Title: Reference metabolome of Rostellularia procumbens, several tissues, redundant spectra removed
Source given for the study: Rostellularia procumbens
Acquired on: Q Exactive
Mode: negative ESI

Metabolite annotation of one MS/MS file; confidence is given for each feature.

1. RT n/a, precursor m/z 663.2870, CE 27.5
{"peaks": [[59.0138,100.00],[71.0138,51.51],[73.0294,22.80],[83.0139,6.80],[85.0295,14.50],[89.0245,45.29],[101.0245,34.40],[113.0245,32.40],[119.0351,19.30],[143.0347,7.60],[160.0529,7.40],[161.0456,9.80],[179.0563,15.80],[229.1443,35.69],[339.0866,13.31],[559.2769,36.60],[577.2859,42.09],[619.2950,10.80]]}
The ion is C30H47O16-. Confidence 1.00.
Fragment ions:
  59.0138: C2H3O2-
  71.0138: C3H3O2-
  73.0294: C3H5O2-
  83.0139: C4H3O2-
  85.0295: C4H5O2-
  89.0245: C3H5O3-
  101.0245: C4H5O3-
  113.0245: C5H5O3-
  119.0351: C4H7O4-
  143.0347: C6H7O4-
  161.0456: C6H9O5-
  179.0563: C6H11O6-
  229.1443: C12H21O4-
  559.2769: C27H43O12-
  577.2859: C27H45O13-

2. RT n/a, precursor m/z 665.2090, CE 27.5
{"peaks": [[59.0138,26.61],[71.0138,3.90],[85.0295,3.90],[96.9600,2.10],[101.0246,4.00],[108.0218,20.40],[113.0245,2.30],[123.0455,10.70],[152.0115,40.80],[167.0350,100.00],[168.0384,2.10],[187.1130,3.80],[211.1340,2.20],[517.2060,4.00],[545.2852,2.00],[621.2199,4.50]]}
Likely formula C31H38O16 ([M-H]-, ion C31H37O16-). Confidence 0.97.
Fragment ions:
  59.0138: C2H3O2-
  101.0246: C4H5O3-
  108.0218: C6H4O2-•
  123.0455: C7H7O2-
  152.0115: C7H4O4-•
  167.0350: C8H7O4-
  621.2199: C30H37O14-

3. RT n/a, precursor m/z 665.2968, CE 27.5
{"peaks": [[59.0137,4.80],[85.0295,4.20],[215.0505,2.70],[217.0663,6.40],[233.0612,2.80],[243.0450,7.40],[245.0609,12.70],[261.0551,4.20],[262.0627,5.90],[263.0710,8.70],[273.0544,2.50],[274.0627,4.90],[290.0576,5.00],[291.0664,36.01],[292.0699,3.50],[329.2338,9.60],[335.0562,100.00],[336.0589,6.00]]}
No confident match or formula.

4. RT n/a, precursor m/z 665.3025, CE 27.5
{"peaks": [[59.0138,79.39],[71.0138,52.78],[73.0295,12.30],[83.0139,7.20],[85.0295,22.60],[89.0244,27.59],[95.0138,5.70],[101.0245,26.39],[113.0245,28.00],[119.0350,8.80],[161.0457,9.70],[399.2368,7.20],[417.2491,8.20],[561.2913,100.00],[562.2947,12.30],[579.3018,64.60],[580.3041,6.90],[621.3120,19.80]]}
Likely formula C30H50O16 ([M-H]-, ion C30H49O16-). Confidence 0.95.
Fragment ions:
  59.0138: C2H3O2-
  71.0138: C3H3O2-
  73.0295: C3H5O2-
  83.0139: C4H3O2-
  85.0295: C4H5O2-
  89.0244: C3H5O3-
  95.0138: C5H3O2-
  101.0245: C4H5O3-
  113.0245: C5H5O3-
  119.0350: C4H7O4-
  161.0457: C6H9O5-
  417.2491: C21H37O8-
  561.2913: C27H45O12-
  579.3018: C27H47O13-
  621.3120: C29H49O14-

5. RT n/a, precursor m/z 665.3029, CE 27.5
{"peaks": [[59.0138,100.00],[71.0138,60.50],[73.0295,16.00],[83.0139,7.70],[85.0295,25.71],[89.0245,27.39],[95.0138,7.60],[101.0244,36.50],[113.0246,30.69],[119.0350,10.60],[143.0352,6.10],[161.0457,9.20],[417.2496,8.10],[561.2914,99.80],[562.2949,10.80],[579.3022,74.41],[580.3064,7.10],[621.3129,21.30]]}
The ion is C30H49O16-. Confidence 0.95.
Fragment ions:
  59.0138: C2H3O2-
  71.0138: C3H3O2-
  73.0295: C3H5O2-
  83.0139: C4H3O2-
  85.0295: C4H5O2-
  89.0245: C3H5O3-
  95.0138: C5H3O2-
  101.0244: C4H5O3-
  113.0246: C5H5O3-
  119.0350: C4H7O4-
  143.0352: C6H7O4-
  161.0457: C6H9O5-
  417.2496: C21H37O8-
  561.2914: C27H45O12-
  579.3022: C27H47O13-
  621.3129: C29H49O14-

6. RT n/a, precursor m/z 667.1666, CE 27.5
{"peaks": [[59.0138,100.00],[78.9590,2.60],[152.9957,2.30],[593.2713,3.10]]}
Not annotated.

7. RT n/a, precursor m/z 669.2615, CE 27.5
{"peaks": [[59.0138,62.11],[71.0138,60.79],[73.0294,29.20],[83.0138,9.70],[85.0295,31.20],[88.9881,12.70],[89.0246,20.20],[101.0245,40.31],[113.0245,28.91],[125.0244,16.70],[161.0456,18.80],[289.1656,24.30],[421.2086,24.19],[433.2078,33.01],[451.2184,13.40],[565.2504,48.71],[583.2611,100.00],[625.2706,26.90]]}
The ion is C28H45O18-. Confidence 0.98.
Fragment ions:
  59.0138: C2H3O2-
  71.0138: C3H3O2-
  73.0294: C3H5O2-
  83.0138: C4H3O2-
  85.0295: C4H5O2-
  88.9881: C2HO4-
  89.0246: C3H5O3-
  101.0245: C4H5O3-
  113.0245: C5H5O3-
  125.0244: C6H5O3-
  161.0456: C6H9O5-
  289.1656: C14H25O6-
  421.2086: C19H33O10-
  433.2078: C20H33O10-
  451.2184: C20H35O11-
  565.2504: C25H41O14-
  583.2611: C25H43O15-
  625.2706: C27H45O16-

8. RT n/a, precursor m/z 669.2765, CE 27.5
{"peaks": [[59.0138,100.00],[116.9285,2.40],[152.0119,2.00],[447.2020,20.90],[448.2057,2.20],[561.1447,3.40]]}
Tentative composition C32H45O15-. Confidence 0.84.
Fragment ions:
  59.0138: C2H3O2-
  447.2020: C24H31O8-

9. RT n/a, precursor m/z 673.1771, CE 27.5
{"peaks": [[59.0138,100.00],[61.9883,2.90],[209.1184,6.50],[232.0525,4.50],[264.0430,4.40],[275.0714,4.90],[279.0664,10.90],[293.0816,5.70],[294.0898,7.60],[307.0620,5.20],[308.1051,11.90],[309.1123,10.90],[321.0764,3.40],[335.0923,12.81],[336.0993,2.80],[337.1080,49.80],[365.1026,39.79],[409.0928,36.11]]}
No annotation.

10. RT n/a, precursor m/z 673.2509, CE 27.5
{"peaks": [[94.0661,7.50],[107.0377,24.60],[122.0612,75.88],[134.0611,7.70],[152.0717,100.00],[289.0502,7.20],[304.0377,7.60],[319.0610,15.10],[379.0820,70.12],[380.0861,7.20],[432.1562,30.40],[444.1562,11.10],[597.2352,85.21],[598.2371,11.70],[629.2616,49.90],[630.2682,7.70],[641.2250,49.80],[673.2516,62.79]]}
Likely formula C35H38N4O10 ([M-H]-, ion C35H37N4O10-). Likely class: Tetrapyrroles and derivatives. Confidence 0.97.
Fragment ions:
  94.0661: C6H8N-
  107.0377: C6H5NO-•
  122.0612: C7H8NO-
  134.0611: C8H8NO-
  152.0717: C8H10NO2-
  319.0610: C19H11O5-
  379.0820: C21H15O7-
  432.1562: C24H22N3O5-
  444.1562: C25H22N3O5-
  597.2352: C33H33N4O7-
  629.2616: C34H37N4O8-
  641.2250: C34H33N4O9-
  673.2516: C35H37N4O10- precursor

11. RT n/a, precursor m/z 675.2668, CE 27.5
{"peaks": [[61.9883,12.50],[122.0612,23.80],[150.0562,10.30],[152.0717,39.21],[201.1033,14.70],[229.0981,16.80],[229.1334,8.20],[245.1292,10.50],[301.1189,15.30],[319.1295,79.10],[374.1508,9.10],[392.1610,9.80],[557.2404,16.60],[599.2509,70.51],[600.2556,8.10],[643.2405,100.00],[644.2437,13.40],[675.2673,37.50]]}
The ion is C35H39N4O10-. Likely class: Tetrapyrroles and derivatives. Confidence 0.98.
Fragment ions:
  122.0612: C7H8NO-
  150.0562: C8H8NO2-
  152.0717: C8H10NO2-
  201.1033: C12H13N2O-
  229.0981: C13H13N2O2-
  245.1292: C14H17N2O2-
  301.1189: C16H17N2O4-
  319.1295: C16H19N2O5-
  374.1508: C22H20N3O3-
  392.1610: C22H22N3O4-
  599.2509: C33H35N4O7-
  643.2405: C34H35N4O9-
  675.2673: C35H39N4O10- precursor

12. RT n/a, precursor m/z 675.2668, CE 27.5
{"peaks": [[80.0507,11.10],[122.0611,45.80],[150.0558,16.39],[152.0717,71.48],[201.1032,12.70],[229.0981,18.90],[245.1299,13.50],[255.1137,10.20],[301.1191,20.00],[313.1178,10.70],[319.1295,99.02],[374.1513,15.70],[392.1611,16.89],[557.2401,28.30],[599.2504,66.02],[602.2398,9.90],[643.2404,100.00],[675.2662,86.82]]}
Likely formula C35H40N4O10 ([M-H]-, ion C35H39N4O10-). Likely class: Tetrapyrroles and derivatives. Confidence 0.98.
Chance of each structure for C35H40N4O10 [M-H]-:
  0.18 Ep-PxB-3, COC(=O)C1C(=O)c2c([nH]c(Cc3[nH]c(C=O)c(C)c3CCO)c2C)C1c1[nH]c(C=C2NC(=O)C(C(O)CO)=C2C)c(C)c1CCC(=O)O (in silico)
  0.82 something else
Fragment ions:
  80.0507: C5H6N-
  122.0611: C7H8NO-
  150.0558: C8H8NO2-
  152.0717: C8H10NO2-
  201.1032: C12H13N2O-
  229.0981: C13H13N2O2-
  245.1299: C14H17N2O2-
  255.1137: C15H15N2O2-
  301.1191: C16H17N2O4-
  313.1178: C14H19NO7-•
  319.1295: C16H19N2O5-
  374.1513: C22H20N3O3-
  392.1611: C22H22N3O4-
  599.2504: C33H35N4O7-
  602.2398: C34H36NO9-
  643.2404: C34H35N4O9-
  675.2662: C35H39N4O10- precursor

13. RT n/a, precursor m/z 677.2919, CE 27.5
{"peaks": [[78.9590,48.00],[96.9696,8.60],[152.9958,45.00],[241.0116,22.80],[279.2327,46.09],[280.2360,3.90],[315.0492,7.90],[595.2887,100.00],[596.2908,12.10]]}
No confident match or formula.

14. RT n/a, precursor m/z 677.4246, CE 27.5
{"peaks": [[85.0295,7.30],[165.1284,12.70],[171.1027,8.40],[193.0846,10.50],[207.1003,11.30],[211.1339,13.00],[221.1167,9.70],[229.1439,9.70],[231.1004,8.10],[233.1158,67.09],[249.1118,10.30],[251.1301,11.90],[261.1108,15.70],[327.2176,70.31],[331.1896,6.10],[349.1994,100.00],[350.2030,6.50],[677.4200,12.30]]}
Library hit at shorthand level: FA 18:2;O3 | C18H32O5 | [2M+Na-2H]-. Compound class: fatty acid.
Fragment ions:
  85.0295: C4H5O2-
  165.1284: C11H17O-
  171.1027: C9H15O3-
  193.0846: C9H14NaO3-
  207.1003: C10H16NaO3-
  211.1339: C12H19O3-
  221.1167: C11H18NaO3-
  229.1439: C12H21O4-
  231.1004: C12H16NaO3-
  233.1158: C12H18NaO3-
  249.1118: C12H18NaO4-
  251.1301: C14H19O4-
  261.1108: C13H18NaO4-
  327.2176: C18H31O5-
  331.1896: C18H28NaO4-
  349.1994: C18H30NaO5-
  677.4200: C36H62NaO10- precursor

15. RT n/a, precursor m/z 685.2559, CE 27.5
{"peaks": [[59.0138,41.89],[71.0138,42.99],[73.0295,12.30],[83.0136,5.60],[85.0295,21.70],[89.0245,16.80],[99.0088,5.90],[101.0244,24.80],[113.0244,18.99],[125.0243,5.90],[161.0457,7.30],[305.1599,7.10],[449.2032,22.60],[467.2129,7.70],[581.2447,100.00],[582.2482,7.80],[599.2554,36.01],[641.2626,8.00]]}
Likely formula C28H46O19 ([M-H]-, ion C28H45O19-). Confidence 0.73.
Fragment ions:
  59.0138: C2H3O2-
  71.0138: C3H3O2-
  73.0295: C3H5O2-
  83.0136: C4H3O2-
  85.0295: C4H5O2-
  89.0245: C3H5O3-
  99.0088: C4H3O3-
  101.0244: C4H5O3-
  113.0244: C5H5O3-
  125.0243: C6H5O3-
  161.0457: C6H9O5-
  449.2032: C20H33O11-
  467.2129: C20H35O12-
  581.2447: C25H41O15-
  599.2554: C25H43O16-

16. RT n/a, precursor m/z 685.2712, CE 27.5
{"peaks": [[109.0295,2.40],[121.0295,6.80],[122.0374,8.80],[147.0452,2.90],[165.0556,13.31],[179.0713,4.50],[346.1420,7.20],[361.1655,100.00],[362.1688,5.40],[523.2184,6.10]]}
Likely formula C32H46O16 ([M-H]-, ion C32H45O16-). Likely class: Lignan glycosides. Confidence 1.00.
Chance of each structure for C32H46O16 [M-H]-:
  0.11 COc1cc(CC(CO)C(CO)Cc2ccc(OC3OC(CO)C(O)C(O)C3O)c(OC)c2)ccc1OC1OC(CO)C(O)C(O)C1O (in silico)
  0.89 something else
Fragment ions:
  121.0295: C7H5O2-
  165.0556: C9H9O3-
  179.0713: C10H11O3-
  361.1655: C20H25O6-
  523.2184: C26H35O11-

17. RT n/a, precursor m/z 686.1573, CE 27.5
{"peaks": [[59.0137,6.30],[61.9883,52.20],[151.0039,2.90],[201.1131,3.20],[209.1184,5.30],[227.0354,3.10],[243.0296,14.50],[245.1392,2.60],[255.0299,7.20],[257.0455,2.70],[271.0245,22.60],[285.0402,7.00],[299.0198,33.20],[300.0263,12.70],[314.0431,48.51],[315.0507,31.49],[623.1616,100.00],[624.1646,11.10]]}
No confident match or formula.

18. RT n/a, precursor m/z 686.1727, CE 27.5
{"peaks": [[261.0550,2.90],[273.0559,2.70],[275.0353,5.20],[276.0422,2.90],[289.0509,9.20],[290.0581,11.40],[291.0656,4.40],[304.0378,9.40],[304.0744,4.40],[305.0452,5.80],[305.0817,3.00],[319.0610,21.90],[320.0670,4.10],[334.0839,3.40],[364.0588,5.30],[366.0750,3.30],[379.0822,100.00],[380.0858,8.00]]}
No confident match or formula.

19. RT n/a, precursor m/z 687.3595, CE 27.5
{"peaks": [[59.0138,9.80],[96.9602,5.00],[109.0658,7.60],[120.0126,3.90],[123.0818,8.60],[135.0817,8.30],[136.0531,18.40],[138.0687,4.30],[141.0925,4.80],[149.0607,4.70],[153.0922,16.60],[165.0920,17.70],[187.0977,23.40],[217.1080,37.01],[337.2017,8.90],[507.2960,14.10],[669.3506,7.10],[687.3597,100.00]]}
The ion is C34H55O14-. Confidence 0.93.
Fragment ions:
  59.0138: C2H3O2-
  109.0658: C7H9O-
  123.0818: C8H11O-
  135.0817: C9H11O-
  136.0531: C8H8O2-•
  138.0687: C8H10O2-•
  141.0925: C8H13O2-
  149.0607: C9H9O2-
  153.0922: C9H13O2-
  165.0920: C10H13O2-
  187.0977: C9H15O4-
  217.1080: C10H17O5-
  337.2017: C19H29O5-
  507.2960: C28H43O8-
  669.3506: C34H53O13-
  687.3597: C34H55O14- precursor

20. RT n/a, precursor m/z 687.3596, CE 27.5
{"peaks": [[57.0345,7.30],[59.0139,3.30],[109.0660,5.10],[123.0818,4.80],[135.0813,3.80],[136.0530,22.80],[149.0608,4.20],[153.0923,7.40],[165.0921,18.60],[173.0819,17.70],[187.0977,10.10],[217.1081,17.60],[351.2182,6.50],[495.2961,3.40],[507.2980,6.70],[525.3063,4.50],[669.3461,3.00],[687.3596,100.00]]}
The ion is C34H55O14-. Confidence 0.93.
Fragment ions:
  57.0345: C3H5O-
  59.0139: C2H3O2-
  109.0660: C7H9O-
  123.0818: C8H11O-
  135.0813: C9H11O-
  136.0530: C8H8O2-•
  149.0608: C9H9O2-
  153.0923: C9H13O2-
  165.0921: C10H13O2-
  173.0819: C8H13O4-
  187.0977: C9H15O4-
  217.1081: C10H17O5-
  351.2182: C20H31O5-
  495.2961: C27H43O8-
  507.2980: C28H43O8-
  525.3063: C28H45O9-
  687.3596: C34H55O14- precursor

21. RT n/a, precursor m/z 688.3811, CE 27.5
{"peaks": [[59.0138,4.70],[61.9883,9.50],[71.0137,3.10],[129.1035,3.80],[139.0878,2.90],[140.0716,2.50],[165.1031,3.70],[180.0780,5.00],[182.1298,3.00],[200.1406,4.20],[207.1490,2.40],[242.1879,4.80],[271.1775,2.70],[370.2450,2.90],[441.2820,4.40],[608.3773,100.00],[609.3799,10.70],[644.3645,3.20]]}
Unassigned.

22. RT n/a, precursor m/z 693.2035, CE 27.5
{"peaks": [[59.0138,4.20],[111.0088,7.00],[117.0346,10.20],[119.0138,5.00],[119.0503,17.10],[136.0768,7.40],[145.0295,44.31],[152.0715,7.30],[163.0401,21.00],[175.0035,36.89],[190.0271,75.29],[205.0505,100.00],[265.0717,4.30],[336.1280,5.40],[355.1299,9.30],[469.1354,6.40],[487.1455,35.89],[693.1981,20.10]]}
The ion is C32H37O17-. Likely class: Cinnamic acids and derivatives. Confidence 1.00.
Fragment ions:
  59.0138: C2H3O2-
  111.0088: C5H3O3-
  117.0346: C8H5O-
  119.0503: C8H7O-
  145.0295: C9H5O2-
  163.0401: C9H7O3-
  190.0271: C10H6O4-•
  205.0505: C11H9O4-
  265.0717: C13H13O6-
  469.1354: C21H25O12-
  487.1455: C21H27O13-
  693.1981: C32H37O17- precursor

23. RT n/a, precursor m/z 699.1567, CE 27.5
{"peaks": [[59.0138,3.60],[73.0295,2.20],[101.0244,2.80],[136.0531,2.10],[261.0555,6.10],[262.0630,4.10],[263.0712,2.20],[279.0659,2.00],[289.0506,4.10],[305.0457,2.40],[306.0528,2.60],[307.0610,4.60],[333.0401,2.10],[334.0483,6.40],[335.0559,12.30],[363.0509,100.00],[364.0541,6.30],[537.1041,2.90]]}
Likely formula C33H32O17 ([M-H]-, ion C33H31O17-). Confidence 0.92.
Fragment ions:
  261.0555: C17H9O3-
  307.0610: C18H11O5-
  335.0559: C19H11O6-
  363.0509: C20H11O7-

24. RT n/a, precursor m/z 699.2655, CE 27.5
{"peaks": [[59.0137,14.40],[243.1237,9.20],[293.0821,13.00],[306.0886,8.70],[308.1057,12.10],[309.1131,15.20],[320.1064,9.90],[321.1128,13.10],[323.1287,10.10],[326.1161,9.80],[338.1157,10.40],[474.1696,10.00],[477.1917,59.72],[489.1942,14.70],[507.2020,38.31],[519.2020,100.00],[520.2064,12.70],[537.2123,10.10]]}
Likely formula C36H44O14 ([M-H]-, ion C36H43O14-). Confidence 0.97.
Fragment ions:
  59.0137: C2H3O2-
  243.1237: C12H19O5-
  293.0821: C18H13O4-
  308.1057: C19H16O4-•
  309.1131: C19H17O4-
  321.1128: C20H17O4-
  323.1287: C20H19O4-
  338.1157: C20H18O5-•
  474.1696: C28H26O7-•
  477.1917: C28H29O7-
  507.2020: C29H31O8-
  519.2020: C30H31O8-
  537.2123: C30H33O9-

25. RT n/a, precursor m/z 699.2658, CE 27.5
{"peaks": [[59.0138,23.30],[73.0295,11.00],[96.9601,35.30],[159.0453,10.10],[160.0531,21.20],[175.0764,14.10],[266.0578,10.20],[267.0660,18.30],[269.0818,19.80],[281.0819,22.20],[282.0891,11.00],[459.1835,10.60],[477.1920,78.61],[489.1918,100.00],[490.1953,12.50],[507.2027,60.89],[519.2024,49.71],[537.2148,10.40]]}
Likely formula C36H44O14 ([M-H]-, ion C36H43O14-). Likely class: 2-arylbenzofuran flavonoids. Confidence 0.99.
Fragment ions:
  59.0138: C2H3O2-
  73.0295: C3H5O2-
  159.0453: C10H7O2-
  160.0531: C10H8O2-•
  175.0764: C11H11O2-
  266.0578: C16H10O4-•
  267.0660: C16H11O4-
  269.0818: C16H13O4-
  281.0819: C17H13O4-
  282.0891: C17H14O4-•
  477.1920: C28H29O7-
  489.1918: C29H29O7-
  507.2027: C29H31O8-
  519.2024: C30H31O8-
  537.2148: C30H33O9-

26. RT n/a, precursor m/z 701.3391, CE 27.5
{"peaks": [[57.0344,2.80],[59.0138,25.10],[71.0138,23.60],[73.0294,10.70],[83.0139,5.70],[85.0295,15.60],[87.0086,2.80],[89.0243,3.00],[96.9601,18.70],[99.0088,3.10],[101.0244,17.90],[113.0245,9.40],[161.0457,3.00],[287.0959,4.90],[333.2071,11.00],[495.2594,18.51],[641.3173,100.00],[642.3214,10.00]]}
The ion is C34H53O15-. Confidence 0.99.
Fragment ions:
  59.0138: C2H3O2-
  71.0138: C3H3O2-
  73.0294: C3H5O2-
  83.0139: C4H3O2-
  85.0295: C4H5O2-
  101.0244: C4H5O3-
  113.0245: C5H5O3-
  333.2071: C20H29O4-
  495.2594: C26H39O9-
  641.3173: C32H49O13-

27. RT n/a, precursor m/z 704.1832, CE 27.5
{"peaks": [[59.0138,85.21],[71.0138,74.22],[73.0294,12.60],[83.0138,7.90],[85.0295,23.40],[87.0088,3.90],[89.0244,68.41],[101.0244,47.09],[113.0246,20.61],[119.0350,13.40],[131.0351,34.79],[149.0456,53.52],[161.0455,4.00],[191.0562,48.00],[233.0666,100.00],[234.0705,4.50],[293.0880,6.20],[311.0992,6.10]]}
Formula C32H35NO17 ([M-H]-), rings plus double bonds: 16. No structure assigned.
Fragment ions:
  59.0138: C2H3O2-
  71.0138: C3H3O2-
  73.0294: C3H5O2-
  83.0138: C4H3O2-
  85.0295: C4H5O2-
  89.0244: C3H5O3-
  101.0244: C4H5O3-
  113.0246: C5H5O3-
  119.0350: C4H7O4-
  131.0351: C5H7O4-
  149.0456: C5H9O5-
  161.0455: C6H9O5-
  191.0562: C7H11O6-
  233.0666: C9H13O7-
  293.0880: C11H17O9-
  311.0992: C11H19O10-

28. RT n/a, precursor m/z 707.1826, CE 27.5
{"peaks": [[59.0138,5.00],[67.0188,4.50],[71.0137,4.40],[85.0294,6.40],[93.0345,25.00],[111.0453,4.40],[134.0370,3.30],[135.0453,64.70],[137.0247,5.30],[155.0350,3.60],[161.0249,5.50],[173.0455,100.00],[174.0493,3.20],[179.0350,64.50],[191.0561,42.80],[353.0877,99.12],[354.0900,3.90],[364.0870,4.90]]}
The ion is C32H35O18-. Likely class: Organooxygen compounds. Confidence 0.99.
Fragment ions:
  59.0138: C2H3O2-
  67.0188: C4H3O-
  71.0137: C3H3O2-
  85.0294: C4H5O2-
  93.0345: C6H5O-
  111.0453: C6H7O2-
  135.0453: C8H7O2-
  137.0247: C7H5O3-
  161.0249: C9H5O3-
  173.0455: C7H9O5-
  179.0350: C9H7O4-
  191.0561: C7H11O6-
  353.0877: C16H17O9-

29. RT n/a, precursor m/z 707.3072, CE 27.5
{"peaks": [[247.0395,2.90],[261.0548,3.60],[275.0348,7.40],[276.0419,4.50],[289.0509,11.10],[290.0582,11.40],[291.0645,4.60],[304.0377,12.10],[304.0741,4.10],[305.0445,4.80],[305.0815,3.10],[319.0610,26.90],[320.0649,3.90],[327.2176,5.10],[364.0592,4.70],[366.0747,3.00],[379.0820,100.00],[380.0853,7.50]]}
No confident match or formula.
